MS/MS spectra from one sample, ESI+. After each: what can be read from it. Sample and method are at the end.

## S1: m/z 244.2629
>70%: m/z 244.263 [C15H34NO+ (precursor)]
10-30%: m/z 57.070 [C4H9+] 62.060 [C2H8NO+]
<10%: m/z 56.041 67.055 [C5H7+] 71.086 [C5H11+] 80.948 85.101 [C6H13+] 97.101 [C7H13+] 114.055 117.070 143.085 171.117 185.133 203.248
Best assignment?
Ion C15H34NO+, likely [M+H]+ of C15H33NO; structure open. RT = 3.6 min.
Candidates for C15H33NO [M+H]+, with the chance of each: 2-(tridecan-2-ylamino)ethanol, CCCCCCCCCCCC(C)NCCO 0.15 | not listed 0.85

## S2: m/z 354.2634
>70%: m/z 73.029 [C3H5O2+] 89.060
30-70%: m/z 133.086 337.177
10-30%: m/z 67.055 [C5H7+] 69.070 [C5H9+] 79.054 [C6H7+] 81.070 [C6H9+] 83.086 [C6H11+] 91.054 [C7H7+] 93.070 [C7H9+] 95.086 [C7H11+] 107.085 [C8H11+] 116.071 119.085 [C9H11+] 131.085 [C10H11+] 144.066 147.117 [C11H15+] 165.127 [C11H17O+] 294.242 [C18H32NO2+]
<10%: m/z 55.055 [C4H7+] 95.049 [C6H7O+] 105.070 [C8H9+] 109.101 [C8H13+] 111.081 [C7H11O+] 121.064 [C8H9O+] 121.101 [C9H13+] 129.069 [C10H9+] 133.101 [C10H13+] 145.101 [C11H13+] 177.112 276.233 [C18H30NO+] 301.215 [C20H29O2+] 308.899 319.225 [C20H31O3+] 354.269
What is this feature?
Composition C20H36NO4+; not identified further. RT = 3.6 min

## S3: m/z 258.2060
>70%: m/z 116.071 [C5H10NO2+]
30-70%: m/z 258.206 [C14H28NO3+ (precursor)]
10-30%: m/z 86.060 [C4H8NO+]
<10%: m/z 56.050
Annotation?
Composition C14H28NO3+; not identified further. RT = 3.6 min

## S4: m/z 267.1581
>70%: m/z 137.060 [C8H9O2+]
10-30%: m/z 107.085 [C8H11+] 111.044 [C6H7O2+] 249.148 [C15H21O3+] 267.159 [C15H23O4+ (precursor)]
<10%: m/z 73.029 79.054 81.070 [C6H9+] 89.060 95.085 109.065 109.101 119.085 125.060 [C7H9O2+] 135.080 138.063 149.096 151.075 161.096 175.148 [C13H19+] 185.132 [C14H17+] 203.143 [C14H19O+] 213.127 [C15H17O+] 221.153 [C14H21O2+] 231.138 [C15H19O2+]
Best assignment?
Composition C15H23O4+; not identified further. RT = 3.6 min

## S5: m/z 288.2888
>70%: m/z 288.289 [C17H38NO2+ (precursor)]
10-30%: m/z 88.076 106.086
<10%: m/z 55.055 [C4H7+] 57.070 [C4H9+] 67.054 [C5H7+] 69.070 [C5H9+] 70.065 71.086 [C5H11+] 79.054 [C6H7+] 81.070 [C6H9+] 83.086 [C6H11+] 85.101 [C6H13+] 90.977 91.054 93.070 [C7H9+] 95.085 [C7H11+] 102.055 105.070 107.049 107.085 [C8H11+] 109.065 109.101 [C8H13+] 116.070 117.070 118.123 119.085 121.065 131.085 143.085 147.116 149.059 184.169 270.206 270.242 271.169
Annotation?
Composition C17H38NO2+; not identified further. RT = 3.5 min

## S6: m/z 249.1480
>70%: m/z 137.060 [C8H9O2+]
10-30%: m/z 81.070 [C6H9+] 107.085 [C8H11+] 249.148 [C15H21O3+ (precursor)]
<10%: m/z 55.018 67.055 79.054 [C6H7+] 93.070 95.085 105.070 109.065 [C7H9O+] 111.044 [C6H7O2+] 119.086 125.060 135.080 [C9H11O+] 138.063 143.086 149.096 151.075 161.096 175.148 [C13H19+] 185.132 [C14H17+] 203.143 [C14H19O+] 213.127 [C15H17O+] 231.139
Which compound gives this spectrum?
Composition C15H21O3+; not identified further. RT = 3.6 min

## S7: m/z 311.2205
>70%: m/z 73.029 [C3H5O2+] 293.210 [C18H29O3+]
30-70%: m/z 89.060 93.070 [C7H9+] 133.086 139.075 [C8H11O2+] 151.075 [C9H11O2+] 275.200 [C18H27O2+]
10-30%: m/z 57.070 [C4H9+] 67.055 [C5H7+] 69.070 [C5H9+] 71.086 [C5H11+] 79.054 [C6H7+] 81.070 [C6H9+] 95.085 [C7H11+] 107.085 [C8H11+] 111.044 [C6H7O2+] 111.081 [C7H11O+] 119.086 [C9H11+] 121.065 [C8H9O+] 121.101 [C9H13+] 123.080 [C8H11O+] 131.085 [C10H11+] 135.080 [C9H11O+] 135.117 [C10H15+] 141.127 [C9H17O+] 149.133 [C11H17+] 167.070 [C9H11O3+] 229.195 [C17H25+] 247.205 [C17H27O+]
<10%: m/z 55.055 [C4H7+] 83.085 [C6H11+] 91.054 [C7H7+] 107.049 [C7H7O+] 123.117 [C9H15+] 191.142
Identity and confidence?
Composition C18H31O4+; not identified further. RT = 3.5 min

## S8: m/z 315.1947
>70%: m/z 57.034 [C3H5O+] 249.148 [C15H21O3+] 267.159 315.195 [C20H27O3+ (precursor)]
30-70%: m/z 91.054 [C7H7+] 109.065 [C7H9O+] 117.070 [C9H9+] 129.070 [C10H9+] 131.085 [C10H11+] 137.060 [C8H9O2+] 137.096 [C9H13O+] 143.085 [C11H11+] 149.060 [C9H9O2+] 155.085 [C12H11+] 157.101 [C12H13+] 181.101 [C14H13+] 183.117 [C14H15+] 213.127 [C15H17O+] 223.148 [C17H19+] 297.185 [C20H25O2+]
10-30%: m/z 67.055 [C5H7+] 79.054 [C6H7+] 81.070 [C6H9+] 85.065 [C5H9O+] 93.070 [C7H9+] 95.085 [C7H11+] 105.070 [C8H9+] 107.085 [C8H11+] 119.085 [C9H11+] 135.080 [C9H11O+] 161.096 [C11H13O+] 169.101 [C13H13+] 195.117 [C15H15+] 207.117 241.159 [C17H21O+] 279.173 [C20H23O+]
Which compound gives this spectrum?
Composition C20H27O3+; not identified further. RT = 3.6 min

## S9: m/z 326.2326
>70%: m/z 89.060 91.054 [C7H7+] 131.086 [C10H11+]
30-70%: m/z 67.055 [C5H7+] 69.070 [C5H9+] 79.054 [C6H7+] 81.070 [C6H9+] 87.044 [C4H7O2+] 93.070 [C7H9+] 95.085 [C7H11+] 97.065 [C6H9O+] 105.070 [C8H9+] 107.086 [C8H11+] 117.070 [C9H9+] 119.085 [C9H11+] 121.101 [C9H13+] 129.070 [C10H9+] 133.086 133.101 [C10H13+] 143.085 [C11H11+] 145.101 [C11H13+] 147.117 [C11H15+] 157.101 [C12H13+] 159.117 [C12H15+] 171.117 [C13H15+]
10-30%: m/z 57.034 [C3H5O+] 95.049 [C6H7O+] 99.081 [C6H11O+] 107.049 [C7H7O+] 123.080 [C8H11O+] 141.070 [C11H9+] 155.086 [C12H11+] 169.101 [C13H13+] 175.112 [C12H15O+] 183.117 273.185 [C18H25O2+]
Annotation?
Ion C18H32NO4+, likely [M+NH4]+ of C18H28O4; structure open. RT = 3.6 min

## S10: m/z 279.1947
>70%: m/z 125.096 [C8H13O+] 233.190 [C16H25O+]
30-70%: m/z 93.070 [C7H9+] 111.044 [C6H7O2+]
10-30%: m/z 55.018 [C3H3O+] 55.055 [C4H7+] 67.054 [C5H7+] 69.070 [C5H9+] 81.070 [C6H9+] 83.049 [C5H7O+] 95.086 [C7H11+] 121.101 [C9H13+] 131.086 [C10H11+] 133.101 [C10H13+] 135.117 [C10H15+] 145.101 [C11H13+] 149.023 163.111 [C11H15O+] 181.122 [C11H17O2+] 215.180 [C16H23+] 261.185 [C17H25O2+] 279.195 [C17H27O3+ (precursor)]
<10%: m/z 79.055 [C6H7+] 80.948 91.054 [C7H7+] 95.049 [C6H7O+] 97.101 [C7H13+] 107.086 [C8H11+] 109.101 [C8H13+] 117.070 [C9H9+] 119.086 [C9H11+] 135.081 [C9H11O+] 149.096 [C10H13O+] 149.133 [C11H17+] 153.127 [C10H17O+] 205.195 [C15H25+]
Best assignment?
Composition C17H27O3+; not identified further. RT = 3.6 min

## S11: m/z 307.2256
>70%: m/z 289.215 [C19H29O2+]
10-30%: m/z 79.054 [C6H7+] 81.070 [C6H9+] 87.044 [C4H7O2+] 93.070 [C7H9+] 95.086 [C7H11+] 105.070 [C8H9+] 107.086 [C8H11+] 109.065 [C7H9O+] 119.086 [C9H11+] 135.080 [C9H11O+] 139.075 [C8H11O2+] 165.127 [C11H17O+] 261.221 [C18H29O+] 289.180 307.226 [C19H31O3+ (precursor)]
<10%: m/z 55.055 [C4H7+] 67.054 [C5H7+] 69.070 [C5H9+] 84.081 91.054 [C7H7+] 109.101 [C8H13+] 121.064 [C8H9O+] 121.101 [C9H13+] 131.086 [C10H11+] 133.101 [C10H13+] 135.117 [C10H15+] 145.101 [C11H13+] 147.117 [C11H15+] 149.096 [C10H13O+] 161.133 [C12H17+] 163.112 [C11H15O+] 177.128 [C12H17O+] 243.210 [C18H27+] 251.164 [C15H23O3+] 290.219
What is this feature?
Composition C19H31O3+; not identified further. RT = 3.5 min

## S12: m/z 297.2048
>70%: m/z 125.096 [C8H13O+] 233.190 [C16H25O+]
30-70%: m/z 87.044 [C4H7O2+] 93.070 [C7H9+] 111.044 [C6H7O2+]
10-30%: m/z 55.018 [C3H3O+] 55.055 [C4H7+] 67.055 [C5H7+] 81.070 [C6H9+] 91.054 [C7H7+] 95.086 [C7H11+] 97.101 [C7H13+] 107.086 [C8H11+] 117.070 [C9H9+] 121.101 [C9H13+] 131.085 [C10H11+] 133.065 [C9H9O+] 135.117 [C10H15+] 181.123 [C11H17O2+] 215.180 [C16H23+] 261.185 [C17H25O2+]
<10%: m/z 69.070 [C5H9+] 79.054 [C6H7+] 83.049 [C5H7O+] 109.101 [C8H13+] 119.085 [C9H11+] 133.101 [C10H13+] 145.101 [C11H13+] 147.117 [C11H15+] 153.128 [C10H17O+] 159.117 [C12H15+] 163.112 [C11H15O+] 232.928 234.193 250.939 279.196 [C17H27O3+]
Best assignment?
Tentative composition C17H29O4+. RT = 3.6 min

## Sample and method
Source given for the study: environmental samples
Instrument: Q Exactive
Preparation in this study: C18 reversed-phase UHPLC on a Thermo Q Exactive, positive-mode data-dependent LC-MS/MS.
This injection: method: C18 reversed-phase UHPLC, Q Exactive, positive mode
Dataset: EMP 500 Metabolomics
Repository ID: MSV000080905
